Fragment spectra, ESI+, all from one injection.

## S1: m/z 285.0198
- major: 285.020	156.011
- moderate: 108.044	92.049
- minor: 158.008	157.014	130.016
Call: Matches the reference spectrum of Sulfachloropyridazine. Formula C10H9ClN4O2S, ion [M+H]+, structure Nc1ccc(S(=O)(=O)Nc2ccc(Cl)nn2)cc1. Could also be Sulfaclozine (Nc1ccc(S(=O)(=O)Nc2cncc(Cl)n2)cc1). Belongs to Benzenoids / Benzene and substituted derivatives. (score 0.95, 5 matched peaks). It comes off at 148 s.
Assigned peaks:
m/z 285.020 C10H10ClN4O2S+ precursor
m/z 156.011 C6H6NO2S+
m/z 130.016 C4H5ClN3+
m/z 108.044 C6H6NO+
m/z 92.049 C6H6N+

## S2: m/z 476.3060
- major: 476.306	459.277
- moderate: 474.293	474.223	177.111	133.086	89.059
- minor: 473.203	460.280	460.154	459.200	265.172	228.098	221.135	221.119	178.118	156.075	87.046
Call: Best structure, with high confidence: decaethylene glycol, OCCOCCOCCOCCOCCOCCOCCOCCOCCOCCO (C20H42O11, [M+NH4]+). It comes off at 145 s.
Candidates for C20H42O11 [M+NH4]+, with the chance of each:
decaethylene glycol, OCCOCCOCCOCCOCCOCCOCCOCCOCCOCCO (100%)
not listed (0%)
Assigned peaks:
m/z 476.306 C20H46NO11+ precursor
m/z 459.277 C20H43O11+ (NH3 lost)
m/z 177.111 C8H17O4+ (piece *CCOCCOCCOCCO)
m/z 133.086 C6H13O3+ (piece *CCOCCOCCO)
m/z 89.059 C4H9O2+ (piece *CCOCCO)

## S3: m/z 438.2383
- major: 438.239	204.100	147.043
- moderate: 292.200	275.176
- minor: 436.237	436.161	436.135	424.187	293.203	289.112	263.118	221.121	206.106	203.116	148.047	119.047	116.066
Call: Level 3: C25H31N3O4 | [M+H]+ | Dicoumaroyl Spermidine or isomer | c1cc(O)ccc1C=CC(=O)NCCCNCCCCNC(=O)C=Cc1ccc(O)cc1. Belongs to Benzenoids > Benzene and substituted derivatives. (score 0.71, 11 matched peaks). It comes off at 156 s.
Assigned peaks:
m/z 438.239 C25H32N3O4+ precursor
m/z 292.200 C16H26N3O2+
m/z 275.176 C16H23N2O2+
m/z 204.100 C12H14NO2+
m/z 203.116 C12H15N2O+
m/z 147.043 C9H7O2+

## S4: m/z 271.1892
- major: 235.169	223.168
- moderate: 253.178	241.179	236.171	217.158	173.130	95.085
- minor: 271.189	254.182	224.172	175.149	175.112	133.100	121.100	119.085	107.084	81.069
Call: Likely formula C15H26O4 ([M+H]+, ion C15H27O4+). It comes off at 134 s.
Assigned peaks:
m/z 271.189 C15H27O4+ precursor
m/z 253.178 C15H25O3+ (H2O lost)
m/z 241.179 C14H25O3+ (CH2O lost)
m/z 235.169 C15H23O2+ (2 H2O lost)
m/z 223.168 C14H23O2+ (CH4O2 lost)
m/z 217.158 C15H21O+ (3 H2O lost)
m/z 175.112 C12H15O+ (C3H12O3 lost)
m/z 173.130 C13H17+ (C2H10O4 lost)
m/z 133.100 C10H13+
m/z 121.100 C9H13+
m/z 119.085 C9H11+
m/z 95.085 C7H11+
m/z 81.069 C6H9+

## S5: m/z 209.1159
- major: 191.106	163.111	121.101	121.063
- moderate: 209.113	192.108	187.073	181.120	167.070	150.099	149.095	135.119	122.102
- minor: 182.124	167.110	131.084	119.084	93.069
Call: Ion formula C12H17O3+; adduct and structure open. It comes off at 138 s.
Assigned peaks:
m/z 191.106 C12H15O2+ (H2O lost)
m/z 167.070 C9H11O3+ (C3H6 lost)
m/z 163.111 C11H15O+ (CH2O2 lost)
m/z 149.095 C10H13O+ (C2H4O2 lost)
m/z 131.084 C10H11+ (C2H6O3 lost)
m/z 121.101 C9H13+ (C3H4O3 lost)
m/z 121.063 C8H9O+ (C4H8O2 lost)
m/z 119.084 C9H11+ (C3H6O3 lost)
m/z 93.069 C7H9+

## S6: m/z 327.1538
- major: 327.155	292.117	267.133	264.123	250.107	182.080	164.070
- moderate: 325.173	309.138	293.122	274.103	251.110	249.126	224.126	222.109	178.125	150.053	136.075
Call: Ion formula C15H23N2O6+; adduct and structure open. It comes off at 147 s.
Assigned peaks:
m/z 327.155 C15H23N2O6+ precursor
m/z 292.117 C15H18NO5+ (H2O + NH3 lost)
m/z 267.133 C13H19N2O4+ (C2H4O2 lost)
m/z 264.123 C14H18NO4+ (CH5NO2 lost)
m/z 250.107 C13H16NO4+ (C2H7NO2 lost)
m/z 224.126 C12H18NO3+
m/z 182.080 C9H12NO3+
m/z 164.070 C9H10NO2+
m/z 136.075 C8H10NO+

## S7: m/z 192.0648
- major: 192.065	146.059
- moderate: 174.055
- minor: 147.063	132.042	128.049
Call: Ion formula C10H10NO3+; adduct and structure open. Class: Indoles and derivatives. It comes off at 122 s.
Assigned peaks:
m/z 192.065 C10H10NO3+ precursor
m/z 174.055 C10H8NO2+ (H2O lost)
m/z 146.059 C9H8NO+ (CH2O2 lost)
m/z 128.049 C9H6N+ (CH2O2 + H2O lost)

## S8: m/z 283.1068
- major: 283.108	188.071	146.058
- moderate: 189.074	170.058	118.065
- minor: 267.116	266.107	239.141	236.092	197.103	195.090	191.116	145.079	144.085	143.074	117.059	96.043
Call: Likely formula C16H14N2O3 ([M+H]+, ion C16H15N2O3+). It comes off at 117 s.
Assigned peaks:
m/z 283.108 C16H15N2O3+ precursor
m/z 195.090 C13H11N2+ (C3H4O3 lost)
m/z 188.071 C11H10NO2+ (C5H5NO lost)
m/z 170.058 C11H8NO+
m/z 118.065 C8H8N+
m/z 96.043 C5H6NO+

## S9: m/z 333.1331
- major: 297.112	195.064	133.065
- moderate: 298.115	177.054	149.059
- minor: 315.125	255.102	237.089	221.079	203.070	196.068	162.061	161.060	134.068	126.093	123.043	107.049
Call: Likely formula C18H20O6 ([M+H]+, ion C18H21O6+). It comes off at 165 s.
Assigned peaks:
m/z 297.112 C18H17O4+ (2 H2O lost)
m/z 255.102 C16H15O3+ (C2H6O3 lost)
m/z 221.079 C12H13O4+
m/z 195.064 C10H11O4+
m/z 177.054 C10H9O3+
m/z 149.059 C9H9O2+
m/z 133.065 C9H9O+
m/z 107.049 C7H7O+

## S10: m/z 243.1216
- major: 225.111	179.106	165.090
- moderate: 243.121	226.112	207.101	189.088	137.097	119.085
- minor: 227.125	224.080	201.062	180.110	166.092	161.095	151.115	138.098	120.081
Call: Likely formula C12H18O5 ([M+H]+, ion C12H19O5+). It comes off at 143 s.
Candidates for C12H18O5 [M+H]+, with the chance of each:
O=C(O)CCC12CCCCC1(O)OC(=O)CC2 (10%)
O=C(O)CCC1(CCC(=O)O)CCCCC1=O (9%)
O=C(O)CCCCC1C(=O)CCC1CC(=O)O (in silico) (7%)
CC1CCC(CC(=O)O)C(CCC(=O)O)C1=O (5%)
3-[3-(2-carboxyethyl)-2-oxocyclohexyl]propanoic acid, O=C(O)CCC1CCCC(CCC(=O)O)C1=O (4%)
not listed (65%)
Assigned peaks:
m/z 243.121 C12H19O5+ precursor
m/z 225.111 C12H17O4+ (H2O lost)
m/z 207.101 C12H15O3+ (2 H2O lost)
m/z 179.106 C11H15O2+ (CH2O2 + H2O lost)
m/z 165.090 C10H13O2+ (C2H6O3 lost)
m/z 161.095 C11H13O+ (CH6O4 lost)
m/z 119.085 C9H11+

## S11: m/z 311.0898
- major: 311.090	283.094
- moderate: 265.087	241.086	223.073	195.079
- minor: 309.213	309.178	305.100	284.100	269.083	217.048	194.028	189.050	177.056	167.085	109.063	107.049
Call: Ion formula C18H15O5+; adduct and structure open. It comes off at 167 s.
Assigned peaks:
m/z 311.090 C18H15O5+ precursor
m/z 283.094 C17H15O4+ (CO lost)
m/z 241.086 C15H13O3+ (C3H2O2 lost)
m/z 217.048 C12H9O4+ (C6H6O lost)
m/z 195.079 C14H11O+
m/z 167.085 C13H11+
m/z 107.049 C7H7O+

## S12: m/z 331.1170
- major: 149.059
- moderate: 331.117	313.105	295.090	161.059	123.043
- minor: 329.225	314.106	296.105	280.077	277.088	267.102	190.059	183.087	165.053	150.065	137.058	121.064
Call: Likely formula C18H18O6 ([M+H]+, ion C18H19O6+). Class: Furanoid lignans. It comes off at 155 s.
Candidates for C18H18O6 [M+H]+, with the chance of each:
3,4-bis[(3,4-dihydroxyphenyl)methyl]oxolan-2-one, O=C1OCC(Cc2ccc(O)c(O)c2)C1Cc1ccc(O)c(O)c1 (13%)
O=C1OCC(Cc2cc(O)cc(O)c2)C1Cc1cc(O)cc(O)c1 (in silico) (6%)
not listed (81%)
Assigned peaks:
m/z 331.117 C18H19O6+ precursor
m/z 313.105 C18H17O5+ (H2O lost)
m/z 267.102 C17H15O3+ (CH2O2 + H2O lost)
m/z 165.053 C9H9O3+
m/z 161.059 C10H9O2+
m/z 149.059 C9H9O2+
m/z 123.043 C7H7O2+
m/z 121.064 C8H9O+

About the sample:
Organism or sample type: Mus musculus
Acquired on: Bruker impact HD (Q-TOF)
Preparation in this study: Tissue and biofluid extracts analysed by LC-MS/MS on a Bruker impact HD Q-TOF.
Run details: treatment: saline (vehicle control); time: embryonic day 17.5; material: feces
Data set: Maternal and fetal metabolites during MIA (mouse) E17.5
